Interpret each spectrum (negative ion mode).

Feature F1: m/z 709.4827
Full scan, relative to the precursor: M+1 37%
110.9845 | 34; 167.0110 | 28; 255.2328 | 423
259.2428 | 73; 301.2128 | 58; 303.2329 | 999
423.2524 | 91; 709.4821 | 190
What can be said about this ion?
Ion C40H70O8P-, likely [M-H]- of C40H71O8P; structure open. It comes off at 505 s. Collision energy 25.
Peaks:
255.2328 = C16H31O2-
259.2428 = C19H31-
303.2329 = C20H31O2-
423.2524 = C20H40O7P-
709.4821 = C40H70O8P- (precursor)
Structure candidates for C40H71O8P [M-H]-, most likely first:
CCCCCC=CCC=CCC=CCC=CCCCC(=O)OC(COC(=O)CCCCCCCCCCCCCCC)COP(=O)(O)OC (in silico), p=0.16
CCC=CCC=CCC=CCCCCCCCC(=O)OC(COC(=O)CCCCCCCC=CCCCCCCCC)COP(=O)(O)OC, p=0.11
CCCCCC=CCC=CCC=CCC=CCCCC(=O)OC(COC(=O)CCCCCCCCCCCCCCC)COP(=O)(O)CO, p=0.04
CCCCC=CCCCCCCCC(=O)OCC(COP(=O)(O)OC)OC(=O)CCCCCCCCC=CCC=CCC=CCCCCC, p=0.04
CCC=CCC=CCC=CCC=CCCCCCCC(=O)OC(COC(=O)CCCCCCCCCCCCCC)COP(=O)(O)OCC, p=0.04
other, p=0.61

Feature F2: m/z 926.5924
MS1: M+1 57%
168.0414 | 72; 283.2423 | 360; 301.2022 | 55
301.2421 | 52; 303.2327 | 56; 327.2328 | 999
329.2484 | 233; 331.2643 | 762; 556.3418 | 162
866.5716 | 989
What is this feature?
phosphatidylcholine; PC 22:4_22:6; C52H84NO8P; [M+HCOO]-. It comes off at 490 s. Collision energy 25.
Peaks:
283.2423 = C21H31-
301.2022 = C16H29O5-
303.2327 = C20H31O2-
327.2328 = C22H31O2-
329.2484 = C22H33O2-
331.2643 = C22H35O2-
866.5716 = C51H81NO8P- (loss of C2H4O2)

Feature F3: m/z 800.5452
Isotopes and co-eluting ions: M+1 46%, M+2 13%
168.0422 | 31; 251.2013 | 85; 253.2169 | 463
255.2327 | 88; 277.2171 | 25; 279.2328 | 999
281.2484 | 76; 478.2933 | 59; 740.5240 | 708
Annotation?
phosphatidylcholine; PC 16:1_18:2; C42H78NO8P; [M+HCOO]-. It comes off at 476 s. Collision energy 25.
Peaks:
251.2013 = C16H27O2-
253.2169 = C16H29O2-
255.2327 = C16H31O2-
279.2328 = C18H31O2-
281.2484 = C18H33O2-
478.2933 = C23H45NO7P-
740.5240 = C41H75NO8P- (loss of C2H4O2)

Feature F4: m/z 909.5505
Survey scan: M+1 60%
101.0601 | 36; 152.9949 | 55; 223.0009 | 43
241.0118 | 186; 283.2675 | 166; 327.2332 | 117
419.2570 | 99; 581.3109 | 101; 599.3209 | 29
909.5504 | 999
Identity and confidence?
PI 40:6, C49H83O13P, [M-H]- (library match). It comes off at 503 s. Collision energy 25.
Peaks:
152.9949 = C3H6O5P-
223.0009 = C6H8O7P-
241.0118 = C6H10O8P-
327.2332 = C22H31O2-
419.2570 = C21H40O6P-
909.5504 = C49H82O13P- (precursor)

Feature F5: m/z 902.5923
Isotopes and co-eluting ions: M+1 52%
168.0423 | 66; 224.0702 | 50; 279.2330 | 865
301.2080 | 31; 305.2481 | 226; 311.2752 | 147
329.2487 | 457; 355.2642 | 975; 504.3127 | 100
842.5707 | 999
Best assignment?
PC 18:2_24:6, C50H84NO8P, [M+HCOO]-; phosphatidylcholine by its class-specific fragments. It comes off at 493 s. Collision energy 25.
Peaks:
168.0423 = C4H11NO4P-
279.2330 = C18H31O2-
305.2481 = C20H33O2-
329.2487 = C22H33O2-
355.2642 = C24H35O2-
504.3127 = C32H42NO4-
842.5707 = C49H81NO8P- (loss of C2H4O2)

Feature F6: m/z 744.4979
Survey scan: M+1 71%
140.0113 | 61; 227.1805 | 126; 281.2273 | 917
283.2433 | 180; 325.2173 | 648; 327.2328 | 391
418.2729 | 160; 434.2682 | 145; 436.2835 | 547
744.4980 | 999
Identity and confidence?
[M-H]- of PE O-38:8, C43H72NO7P. It comes off at 505 s. Collision energy 25.
Peaks:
140.0113 = C2H7NO4P-
227.1805 = C17H23-
281.2273 = C21H29-
283.2433 = C21H31-
325.2173 = C22H29O2-
327.2328 = C22H31O2-
418.2729 = C21H41NO5P-
434.2682 = C21H41NO6P-
436.2835 = C21H43NO6P-
744.4980 = C43H71NO7P- (precursor)

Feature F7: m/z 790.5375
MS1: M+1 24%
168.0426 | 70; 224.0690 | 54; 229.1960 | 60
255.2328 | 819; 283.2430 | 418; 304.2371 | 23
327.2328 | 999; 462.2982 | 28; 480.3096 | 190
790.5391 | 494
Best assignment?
Composition C45H77NO8P-; not identified further. It comes off at 504 s. Collision energy 25.
Peaks:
168.0426 = C4H11NO4P-
224.0690 = C7H15NO5P-
229.1960 = C17H25-
255.2328 = C16H31O2-
283.2430 = C21H31-
327.2328 = C22H31O2-
480.3096 = C23H47NO7P-
790.5391 = C45H77NO8P- (precursor)

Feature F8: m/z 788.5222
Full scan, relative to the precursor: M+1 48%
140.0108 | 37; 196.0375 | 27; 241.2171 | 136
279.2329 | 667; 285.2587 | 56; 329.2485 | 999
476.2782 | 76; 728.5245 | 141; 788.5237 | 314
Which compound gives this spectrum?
Lipid: PE 18:2_22:5 (C45H76NO8P, [M-H]-). It comes off at 491 s. Collision energy 25.
Peaks:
241.2171 = C15H29O2-
279.2329 = C18H31O2-
285.2587 = C21H33-
329.2485 = C22H33O2-
476.2782 = C23H43NO7P-
788.5237 = C45H75NO8P- (precursor)

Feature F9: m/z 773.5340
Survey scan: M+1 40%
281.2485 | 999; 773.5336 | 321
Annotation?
phosphatidylglycerol (or its isomer BMP); PG 18:1_18:1; C42H79O10P; [M-H]-. It comes off at 488 s. Collision energy 25.
Peaks:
281.2485 = C18H33O2-
773.5336 = C42H78O10P- (precursor)

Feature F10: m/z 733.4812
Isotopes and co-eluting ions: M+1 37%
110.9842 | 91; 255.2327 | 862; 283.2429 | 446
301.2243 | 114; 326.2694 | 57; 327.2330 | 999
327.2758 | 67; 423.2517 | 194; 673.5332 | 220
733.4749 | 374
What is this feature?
CCC=CCC=CCC=CCC=CCC=CCC=CCCC(=O)OC(COC(=O)CCCCCCCCCCCCCCC)COP(=O)(O)OC or a close isomer (C42H71O8P, [M-H]-). It comes off at 483 s. Collision energy 25.
Peaks:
110.9842 = CH4O4P-
255.2327 = C16H31O2-
283.2429 = C21H31-
327.2330 = C22H31O2-
423.2517 = C20H40O7P-
733.4749 = C42H70O8P- (precursor)
Structure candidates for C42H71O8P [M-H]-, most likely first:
CCC=CCC=CCC=CCC=CCC=CCC=CCCC(=O)OC(COC(=O)CCCCCCCCCCCCCCC)COP(=O)(O)OC, p=0.15
CCC=CCC=CCC=CCC=CCC=CCC=CCCC(=O)OC(COC(=O)CCCCCCCCCCCCCC)COP(=O)(O)OCC, p=0.07
CCC=CCC=CCC=CCC=CCC=CCC=CCCC(=O)OCC(COP(=O)(O)OC)OC(=O)CCCCCCCCCCCCCCC (in silico), p=0.04
CCC=CCC=CCC=CCC=CCC=CCCCC(=O)OC(COC(=O)CCCCCCCC=CCCCCCCCC)COP(=O)(O)OC, p=0.03
other, p=0.71

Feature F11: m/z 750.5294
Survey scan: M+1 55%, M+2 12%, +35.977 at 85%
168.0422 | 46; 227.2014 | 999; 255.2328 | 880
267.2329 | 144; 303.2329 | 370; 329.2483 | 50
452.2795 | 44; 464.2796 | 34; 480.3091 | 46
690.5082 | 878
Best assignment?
Level 3: PC 14:0_16:0 | C38H76NO8P | [M+HCOO]-. It comes off at 506 s. Collision energy 25.
Peaks:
168.0422 = C4H11NO4P-
227.2014 = C14H27O2-
255.2328 = C16H31O2-
267.2329 = C17H31O2-
303.2329 = C20H31O2-
329.2483 = C22H33O2-
480.3091 = C23H47NO7P-
690.5082 = C37H73NO8P- (loss of C2H4O2)

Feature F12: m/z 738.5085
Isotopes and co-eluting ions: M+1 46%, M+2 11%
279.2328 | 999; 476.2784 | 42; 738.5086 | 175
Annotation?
phosphatidylethanolamine; PE 18:2_18:2; C41H74NO8P; [M-H]-. It comes off at 502 s. Collision energy 25.
Peaks:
279.2328 = C18H31O2-
476.2784 = C23H43NO7P-
738.5086 = C41H73NO8P- (precursor)

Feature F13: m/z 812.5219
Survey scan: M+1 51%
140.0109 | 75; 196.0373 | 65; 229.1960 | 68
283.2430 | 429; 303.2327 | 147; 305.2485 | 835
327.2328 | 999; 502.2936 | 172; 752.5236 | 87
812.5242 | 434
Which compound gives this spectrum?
Lipid: PE 20:3_22:6 (C47H76NO8P, [M-H]-). It comes off at 487 s. Collision energy 25.
Peaks:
140.0109 = C2H7NO4P-
196.0373 = C5H11NO5P-
229.1960 = C17H25-
283.2430 = C21H31-
303.2327 = C20H31O2-
305.2485 = C20H33O2-
327.2328 = C22H31O2-
502.2936 = C25H45NO7P-
812.5242 = C47H75NO8P- (precursor)

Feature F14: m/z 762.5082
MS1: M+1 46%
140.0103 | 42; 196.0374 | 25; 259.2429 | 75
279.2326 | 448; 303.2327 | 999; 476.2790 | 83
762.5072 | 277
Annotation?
Head-group and chain ions give phosphatidylethanolamine: PE 18:2_20:4, C43H74NO8P, [M-H]-. Chain lengths come from the fragments; sn-positions and double-bond positions are open. It comes off at 491 s. Collision energy 25.
Peaks:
259.2429 = C19H31-
279.2326 = C18H31O2-
303.2327 = C20H31O2-
476.2790 = C23H43NO7P-
762.5072 = C43H73NO8P- (precursor)

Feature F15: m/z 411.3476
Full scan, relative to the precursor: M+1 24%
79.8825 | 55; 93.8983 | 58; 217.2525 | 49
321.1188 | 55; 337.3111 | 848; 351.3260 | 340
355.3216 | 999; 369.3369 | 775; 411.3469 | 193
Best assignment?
Composition C25H47O4-; not identified further. Likely class: Fatty Acyls. It comes off at 497 s. Collision energy 25.
Peaks:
337.3111 = C22H41O2- (loss of C3H6O2)
351.3260 = C23H43O2- (loss of C2H4O2)
355.3216 = C22H43O3- (loss of C3H4O)
369.3369 = C23H45O3- (loss of C2H2O)
411.3469 = C25H47O4- (precursor)

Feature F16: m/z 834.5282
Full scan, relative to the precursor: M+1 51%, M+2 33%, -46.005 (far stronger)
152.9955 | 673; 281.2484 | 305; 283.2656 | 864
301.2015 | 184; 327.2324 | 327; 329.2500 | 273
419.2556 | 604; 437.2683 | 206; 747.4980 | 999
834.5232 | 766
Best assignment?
Lipid: PS 40:6 (C46H78NO10P, [M-H]-). It comes off at 490 s. Collision energy 25.
Peaks:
152.9955 = C3H6O5P-
281.2484 = C18H33O2-
301.2015 = C16H29O5-
327.2324 = C22H31O2-
419.2556 = C21H40O6P-
437.2683 = C28H37O4-
747.4980 = C43H72O8P- (loss of C3H5NO2)
834.5232 = C46H77NO10P- (precursor)

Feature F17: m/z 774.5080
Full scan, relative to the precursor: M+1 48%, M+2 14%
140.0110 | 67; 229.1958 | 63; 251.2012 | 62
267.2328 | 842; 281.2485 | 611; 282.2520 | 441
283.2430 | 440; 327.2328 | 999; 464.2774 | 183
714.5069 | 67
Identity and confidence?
Lipid: PE 17:1_22:6 (C44H74NO8P, [M-H]-). It comes off at 490 s. Collision energy 25.
Peaks:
140.0110 = C2H7NO4P-
229.1958 = C17H25-
251.2012 = C16H27O2-
267.2328 = C17H31O2-
281.2485 = C18H33O2-
283.2430 = C21H31-
327.2328 = C22H31O2-
464.2774 = C22H43NO7P-

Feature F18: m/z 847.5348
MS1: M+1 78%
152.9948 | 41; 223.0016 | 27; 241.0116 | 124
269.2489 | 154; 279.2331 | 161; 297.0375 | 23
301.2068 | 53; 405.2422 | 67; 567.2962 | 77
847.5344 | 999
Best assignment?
phosphatidylinositol; PI 17:0_18:2; C44H81O13P; [M-H]-. It comes off at 492 s. Collision energy 25.
Peaks:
152.9948 = C3H6O5P-
223.0016 = C6H8O7P-
241.0116 = C6H10O8P-
269.2489 = C17H33O2-
279.2331 = C18H31O2-
297.0375 = C9H14O9P-
405.2422 = C27H33O3-
847.5344 = C44H80O13P- (precursor)

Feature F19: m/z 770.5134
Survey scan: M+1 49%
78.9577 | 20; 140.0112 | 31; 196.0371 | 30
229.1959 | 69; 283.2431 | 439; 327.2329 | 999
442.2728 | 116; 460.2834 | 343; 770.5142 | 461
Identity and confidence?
Ion C45H73NO7P-, likely [M-H]- of C45H74NO7P; structure open. It comes off at 504 s. Collision energy 25.
Peaks:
229.1959 = C17H25-
283.2431 = C21H31-
327.2329 = C22H31O2-
442.2728 = C23H41NO5P-
460.2834 = C23H43NO6P-
770.5142 = C45H73NO7P- (precursor)

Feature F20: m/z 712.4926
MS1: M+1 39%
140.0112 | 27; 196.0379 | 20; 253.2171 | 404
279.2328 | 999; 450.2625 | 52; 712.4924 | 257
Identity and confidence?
Head-group and chain ions give phosphatidylethanolamine: PE 16:1_18:2, C39H72NO8P, [M-H]-. It comes off at 487 s. Collision energy 25.
Peaks:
253.2171 = C16H29O2-
279.2328 = C18H31O2-
450.2625 = C21H41NO7P-
712.4924 = C39H71NO8P- (precursor)

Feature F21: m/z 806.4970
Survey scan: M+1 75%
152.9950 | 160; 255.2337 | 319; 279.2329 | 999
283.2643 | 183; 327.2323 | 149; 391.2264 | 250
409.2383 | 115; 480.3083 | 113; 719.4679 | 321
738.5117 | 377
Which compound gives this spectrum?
Lipid: PS 16:0_22:6 (C44H74NO10P, [M-H]-). It comes off at 505 s. Collision energy 25.
Peaks:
152.9950 = C3H6O5P-
255.2337 = C16H31O2-
279.2329 = C18H31O2-
283.2643 = C18H35O2-
327.2323 = C22H31O2-
391.2264 = C26H31O3-
409.2383 = C26H33O4-
480.3083 = C23H47NO7P-

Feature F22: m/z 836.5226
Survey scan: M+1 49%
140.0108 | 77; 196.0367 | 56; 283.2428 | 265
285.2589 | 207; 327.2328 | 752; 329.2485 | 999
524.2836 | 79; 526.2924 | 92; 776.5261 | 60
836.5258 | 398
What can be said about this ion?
Lipid: PE 22:5_22:6 (C49H76NO8P, [M-H]-). It comes off at 482 s. Collision energy 25.
Peaks:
140.0108 = C2H7NO4P-
283.2428 = C21H31-
285.2589 = C21H33-
327.2328 = C22H31O2-
329.2485 = C22H33O2-
526.2924 = C27H45NO7P-
836.5258 = C49H75NO8P- (precursor)

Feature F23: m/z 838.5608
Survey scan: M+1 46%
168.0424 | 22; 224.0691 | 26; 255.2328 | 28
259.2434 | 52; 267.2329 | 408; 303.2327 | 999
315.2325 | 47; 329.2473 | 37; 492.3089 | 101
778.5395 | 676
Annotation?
[M+HCOO]- of PC 17:1_20:4, C45H80NO8P (rule-based lipid annotation). It comes off at 492 s. Collision energy 25.
Peaks:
259.2434 = C19H31-
267.2329 = C17H31O2-
303.2327 = C20H31O2-
315.2325 = C21H31O2-
492.3089 = C24H47NO7P-
778.5395 = C44H77NO8P- (loss of C2H4O2)

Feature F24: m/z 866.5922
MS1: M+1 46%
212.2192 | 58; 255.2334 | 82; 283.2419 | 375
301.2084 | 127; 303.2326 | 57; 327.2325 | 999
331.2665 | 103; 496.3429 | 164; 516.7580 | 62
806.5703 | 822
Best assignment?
Ion C48H85NO10P-, likely [M+HCOO]- of C47H84NO8P; structure open. It comes off at 490 s. Collision energy 25.
Peaks:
255.2334 = C16H31O2-
283.2419 = C21H31-
303.2326 = C20H31O2-
327.2325 = C22H31O2-
496.3429 = C31H46NO4-
806.5703 = C46H81NO8P- (loss of C2H4O2)

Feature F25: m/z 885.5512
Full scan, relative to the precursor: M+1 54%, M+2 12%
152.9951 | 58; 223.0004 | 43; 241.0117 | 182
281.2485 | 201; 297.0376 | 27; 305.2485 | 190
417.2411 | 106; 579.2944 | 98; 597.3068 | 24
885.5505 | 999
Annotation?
Head-group and chain ions give phosphatidylinositol: PI 18:1_20:3, C47H83O13P, [M-H]-. Chain lengths come from the fragments; sn-positions and double-bond positions are open. It comes off at 483 s. Collision energy 25.
Peaks:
152.9951 = C3H6O5P-
223.0004 = C6H8O7P-
241.0117 = C6H10O8P-
281.2485 = C18H33O2-
297.0376 = C9H14O9P-
305.2485 = C20H33O2-
417.2411 = C21H38O6P-
579.2944 = C27H48O11P-
885.5505 = C47H82O13P- (precursor)

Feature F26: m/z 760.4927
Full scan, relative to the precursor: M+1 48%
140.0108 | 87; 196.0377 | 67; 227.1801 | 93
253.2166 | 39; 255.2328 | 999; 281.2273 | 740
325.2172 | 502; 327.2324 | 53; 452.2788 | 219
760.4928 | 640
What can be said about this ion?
Composition C43H71NO8P-; not identified further. It comes off at 476 s. Collision energy 25.
Peaks:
140.0108 = C2H7NO4P-
196.0377 = C5H11NO5P-
227.1801 = C17H23-
255.2328 = C16H31O2-
281.2273 = C21H29-
325.2172 = C22H29O2-
327.2324 = C22H31O2-
452.2788 = C21H43NO7P-
760.4928 = C43H71NO8P- (precursor)

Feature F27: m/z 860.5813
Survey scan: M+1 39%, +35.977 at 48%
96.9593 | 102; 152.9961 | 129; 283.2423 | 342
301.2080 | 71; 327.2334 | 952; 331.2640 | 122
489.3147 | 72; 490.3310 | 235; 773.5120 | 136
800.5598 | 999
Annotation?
[M+HCOO]- of PC O-40:8, C48H82NO7P. It comes off at 489 s. Collision energy 25.
Peaks:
152.9961 = C3H6O5P-
283.2423 = C21H31-
327.2334 = C22H31O2-
331.2640 = C22H35O2-
489.3147 = C29H46O4P-
773.5120 = C45H74O8P- (loss of C4H9NO)
800.5598 = C47H79NO7P- (loss of C2H4O2)

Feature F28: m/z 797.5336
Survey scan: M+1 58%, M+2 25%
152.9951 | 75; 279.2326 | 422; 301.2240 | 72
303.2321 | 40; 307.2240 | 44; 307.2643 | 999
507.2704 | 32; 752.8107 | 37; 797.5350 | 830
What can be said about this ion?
Level 3: PG 18:2_20:2 | C44H79O10P | [M-H]-. It comes off at 490 s. Collision energy 25.
Peaks:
152.9951 = C3H6O5P-
279.2326 = C18H31O2-
307.2643 = C20H35O2-
797.5350 = C44H78O10P- (precursor)

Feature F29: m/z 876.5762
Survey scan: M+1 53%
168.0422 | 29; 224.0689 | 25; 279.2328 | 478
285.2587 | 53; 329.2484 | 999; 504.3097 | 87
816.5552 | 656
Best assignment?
Level 3: PC 18:2_22:5 | C48H82NO8P | [M+HCOO]-. Double-bond positions are not determined. It comes off at 473 s. Collision energy 25.
Peaks:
279.2328 = C18H31O2-
285.2587 = C21H33-
329.2484 = C22H33O2-
504.3097 = C25H47NO7P-
816.5552 = C47H79NO8P- (loss of C2H4O2)

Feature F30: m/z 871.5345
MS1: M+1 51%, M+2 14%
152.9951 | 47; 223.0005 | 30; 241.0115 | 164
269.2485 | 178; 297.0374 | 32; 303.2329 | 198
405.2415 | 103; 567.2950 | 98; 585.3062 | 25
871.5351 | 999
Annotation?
[M-H]- of PI 17:0_20:4, C46H81O13P (rule-based lipid annotation). It comes off at 487 s. Collision energy 25.
Peaks:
152.9951 = C3H6O5P-
223.0005 = C6H8O7P-
241.0115 = C6H10O8P-
269.2485 = C17H33O2-
297.0374 = C9H14O9P-
303.2329 = C20H31O2-
405.2415 = C20H38O6P-
567.2950 = C26H48O11P-
871.5351 = C46H80O13P- (precursor)

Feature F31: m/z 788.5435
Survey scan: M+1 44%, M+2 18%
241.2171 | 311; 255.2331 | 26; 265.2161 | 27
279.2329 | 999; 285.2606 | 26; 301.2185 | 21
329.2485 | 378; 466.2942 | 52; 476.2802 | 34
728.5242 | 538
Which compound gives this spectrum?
Head-group and chain ions give phosphatidylcholine: PC 15:0_18:2, C41H78NO8P, [M+HCOO]-. It comes off at 496 s. Collision energy 25.
Peaks:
241.2171 = C15H29O2-
279.2329 = C18H31O2-
329.2485 = C22H33O2-
466.2942 = C22H45NO7P-
728.5242 = C40H75NO8P- (loss of C2H4O2)

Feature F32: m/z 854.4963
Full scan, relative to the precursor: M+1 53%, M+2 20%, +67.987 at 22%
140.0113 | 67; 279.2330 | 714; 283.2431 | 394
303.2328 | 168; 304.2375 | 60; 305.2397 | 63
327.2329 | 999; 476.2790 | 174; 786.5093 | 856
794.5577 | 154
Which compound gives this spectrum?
[M-H+HCOONa]- of PE 40:8, C45H74NO8P. Another ion of the same compound would help confirm this. It comes off at 473 s. Collision energy 25.
Peaks:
279.2330 = C18H31O2-
283.2431 = C21H31-
303.2328 = C20H31O2-
327.2329 = C22H31O2-
786.5093 = C45H73NO8P- (loss of CHNaO2)

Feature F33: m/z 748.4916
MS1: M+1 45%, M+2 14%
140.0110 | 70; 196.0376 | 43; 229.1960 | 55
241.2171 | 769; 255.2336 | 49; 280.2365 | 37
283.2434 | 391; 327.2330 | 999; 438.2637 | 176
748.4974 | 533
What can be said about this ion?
Level 3: PE 15:0_22:6 | C42H72NO8P | [M-H]-. It comes off at 483 s. Collision energy 25.
Peaks:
140.0110 = C2H7NO4P-
196.0376 = C5H11NO5P-
229.1960 = C17H25-
241.2171 = C15H29O2-
255.2336 = C16H31O2-
283.2434 = C21H31-
327.2330 = C22H31O2-
438.2637 = C27H36NO4-
748.4974 = C42H71NO8P- (precursor)

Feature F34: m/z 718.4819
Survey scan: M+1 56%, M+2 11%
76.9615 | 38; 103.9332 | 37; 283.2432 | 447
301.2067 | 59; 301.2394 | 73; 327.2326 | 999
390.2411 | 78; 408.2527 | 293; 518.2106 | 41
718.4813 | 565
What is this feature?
[M-H]- of PE O-36:7, C41H70NO7P. It comes off at 479 s. Collision energy 25.
Peaks:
283.2432 = C21H31-
327.2326 = C22H31O2-
390.2411 = C19H37NO5P-
408.2527 = C19H39NO6P-
718.4813 = C41H69NO7P- (precursor)

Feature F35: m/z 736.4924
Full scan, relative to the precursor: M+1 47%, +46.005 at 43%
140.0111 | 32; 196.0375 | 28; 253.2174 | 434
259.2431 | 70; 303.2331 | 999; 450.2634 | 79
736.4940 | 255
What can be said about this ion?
Lipid: PE 16:1_20:4 (C41H72NO8P, [M-H]-). Chain lengths come from the fragments; sn-positions and double-bond positions are open. It comes off at 472 s. Collision energy 25.
Peaks:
253.2174 = C16H29O2-
259.2431 = C19H31-
303.2331 = C20H31O2-
450.2634 = C21H41NO7P-
736.4940 = C41H71NO8P- (precursor)

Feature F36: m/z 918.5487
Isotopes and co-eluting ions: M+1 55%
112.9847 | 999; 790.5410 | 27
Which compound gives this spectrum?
Composition C48H82NNaO12P-; not identified further. Another ion of the same compound would help confirm this. It comes off at 497 s. Collision energy 25.
Peaks:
112.9847 = C2H2NaO4-

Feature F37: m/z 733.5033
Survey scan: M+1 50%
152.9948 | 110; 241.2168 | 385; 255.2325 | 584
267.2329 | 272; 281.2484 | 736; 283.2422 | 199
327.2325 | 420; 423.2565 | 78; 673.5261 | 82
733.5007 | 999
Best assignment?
Fragments are those of a phosphatidylglycerol (or its isomer BMP). Mass fits PG 33:1, C39H75O10P, as [M-H]-. It comes off at 495 s. Collision energy 25.
Peaks:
152.9948 = C3H6O5P-
241.2168 = C15H29O2-
255.2325 = C16H31O2-
267.2329 = C17H31O2-
281.2484 = C18H33O2-
283.2422 = C21H31-
327.2325 = C22H31O2-
733.5007 = C39H74O10P- (precursor)

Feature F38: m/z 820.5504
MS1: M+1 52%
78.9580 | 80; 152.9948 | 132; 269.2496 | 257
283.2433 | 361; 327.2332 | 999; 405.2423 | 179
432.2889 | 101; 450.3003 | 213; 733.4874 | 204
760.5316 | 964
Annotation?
Tentative composition C46H79NO9P-. It comes off at 493 s. Collision energy 25.
Peaks:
152.9948 = C3H6O5P-
283.2433 = C21H31-
327.2332 = C22H31O2-
405.2423 = C27H33O3-
432.2889 = C22H43NO5P-
450.3003 = C29H40NO3-

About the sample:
Organism or sample type: Mus musculus
Instrument: Thermo Q Exactive Plus Orbitrap
Study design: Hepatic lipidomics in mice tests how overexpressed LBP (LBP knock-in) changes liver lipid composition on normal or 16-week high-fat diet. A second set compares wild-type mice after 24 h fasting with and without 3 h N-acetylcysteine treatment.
Sample metadata: time: 3 h NAC; material: liver; method: negative mode, reversed phase C18; genotype: wild type; treatment: 24 h fasting then N-acetylcysteine
Dataset: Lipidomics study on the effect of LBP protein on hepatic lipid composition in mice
